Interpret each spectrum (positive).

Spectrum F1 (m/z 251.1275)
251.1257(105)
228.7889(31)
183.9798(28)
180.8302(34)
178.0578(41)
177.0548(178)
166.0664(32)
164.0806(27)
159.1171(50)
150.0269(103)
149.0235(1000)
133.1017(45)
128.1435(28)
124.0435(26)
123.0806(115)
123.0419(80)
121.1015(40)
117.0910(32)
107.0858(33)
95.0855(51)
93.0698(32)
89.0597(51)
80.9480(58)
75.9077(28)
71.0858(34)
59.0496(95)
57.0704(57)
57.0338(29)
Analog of Dibutyl phthalate (CCCCOC(=O)c1ccccc1C(=O)OCCCC); mass difference -28.0313, -C2H4. Ion C14H19O4+, neutral C14H18O4. The link is tentative. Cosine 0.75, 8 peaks. Observed at 5.2 min.
Assigned peaks: 93.0698 C7H9+ | 95.0855 C7H11+ | 107.0858 C8H11+ | 121.1015 C9H13+ | 123.0806 C8H11O+ | 133.1017 C10H13+ | 149.0235 C8H5O3+ | 177.0548 C10H9O3+ (C4H10O lost) | 251.1257 precursor

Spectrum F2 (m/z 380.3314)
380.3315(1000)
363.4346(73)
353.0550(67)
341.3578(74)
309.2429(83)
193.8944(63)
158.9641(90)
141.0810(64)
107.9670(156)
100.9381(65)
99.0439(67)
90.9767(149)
Not annotated. Observed at 5.3 min.

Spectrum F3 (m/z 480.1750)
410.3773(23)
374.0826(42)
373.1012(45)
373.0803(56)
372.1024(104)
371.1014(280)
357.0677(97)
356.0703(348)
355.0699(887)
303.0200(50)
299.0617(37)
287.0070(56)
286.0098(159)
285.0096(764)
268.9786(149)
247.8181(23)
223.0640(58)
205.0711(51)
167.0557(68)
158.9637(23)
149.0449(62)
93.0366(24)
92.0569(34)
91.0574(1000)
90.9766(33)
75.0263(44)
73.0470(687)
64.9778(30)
No annotation. Observed at 5.3 min.

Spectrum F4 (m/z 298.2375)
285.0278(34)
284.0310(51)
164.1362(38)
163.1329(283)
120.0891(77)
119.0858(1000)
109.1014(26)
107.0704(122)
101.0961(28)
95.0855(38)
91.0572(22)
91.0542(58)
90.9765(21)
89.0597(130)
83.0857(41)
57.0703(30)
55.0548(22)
C17H32NO3+; most likely C17H28O3 as [M+NH4]+. No structure assigned. Confidence 0.91. Observed at 5.6 min.
Possible structures for C17H28O3 [M+NH4]+ (probability): CCCCOCCOCCOC(C)(C)c1ccccc1 (in silico) 0.14 | not listed 0.86
Assigned peaks: 83.0857 C6H11+ | 91.0542 C7H7+ | 107.0704 C4H11O3+ | 119.0858 C9H11+ | 163.1329 C8H19O3+

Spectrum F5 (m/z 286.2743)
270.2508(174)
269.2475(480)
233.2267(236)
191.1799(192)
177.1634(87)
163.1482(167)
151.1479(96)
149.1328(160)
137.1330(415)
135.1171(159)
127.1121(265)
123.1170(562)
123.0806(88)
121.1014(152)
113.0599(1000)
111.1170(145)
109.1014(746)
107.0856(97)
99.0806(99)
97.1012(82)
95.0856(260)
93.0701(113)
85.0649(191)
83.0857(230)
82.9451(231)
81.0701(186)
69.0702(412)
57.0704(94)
C17H36NO2+; most likely C17H32O2 as [M+NH4]+. No structure assigned. Confidence 0.92. Observed at 5.7 min.
Assigned peaks: 57.0704 C4H9+ | 69.0702 C5H9+ | 81.0701 C6H9+ | 83.0857 C6H11+ | 85.0649 C5H9O+ | 93.0701 C7H9+ | 95.0856 C7H11+ | 97.1012 C7H13+ | 99.0806 C6H11O+ | 107.0856 C8H11+ | 109.1014 C8H13+ | 111.1170 C8H15+ | 113.0599 C6H9O2+ | 121.1014 C9H13+ | 123.0806 C8H11O+ | 123.1170 C9H15+ | 127.1121 C8H15O+ | 135.1171 C10H15+ | 137.1330 C10H17+ | 149.1328 C11H17+ | 151.1479 C11H19+ | 191.1799 C14H23+ (C3H13NO2 lost) | 233.2267 C17H29+ (2 H2O + NH3 lost) | 269.2475 C17H33O2+ (NH3 lost)

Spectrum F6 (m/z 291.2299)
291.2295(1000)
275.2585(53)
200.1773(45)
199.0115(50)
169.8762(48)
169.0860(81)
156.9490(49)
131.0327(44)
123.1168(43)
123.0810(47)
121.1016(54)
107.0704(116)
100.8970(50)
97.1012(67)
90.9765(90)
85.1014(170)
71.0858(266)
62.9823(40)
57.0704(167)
Composition C17H32NaO2+; not identified further. Another ion of the same compound would help confirm this. Confidence 0.97. Observed at 5.7 min.
Assigned peaks: 57.0704 C4H9+ | 71.0858 C5H11+ | 85.1014 C6H13+ | 97.1012 C7H13+ | 121.1016 C9H13+ | 123.0810 C8H11O+ | 123.1168 C9H15+ | 291.2295 precursor

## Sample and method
Run details: blank injection
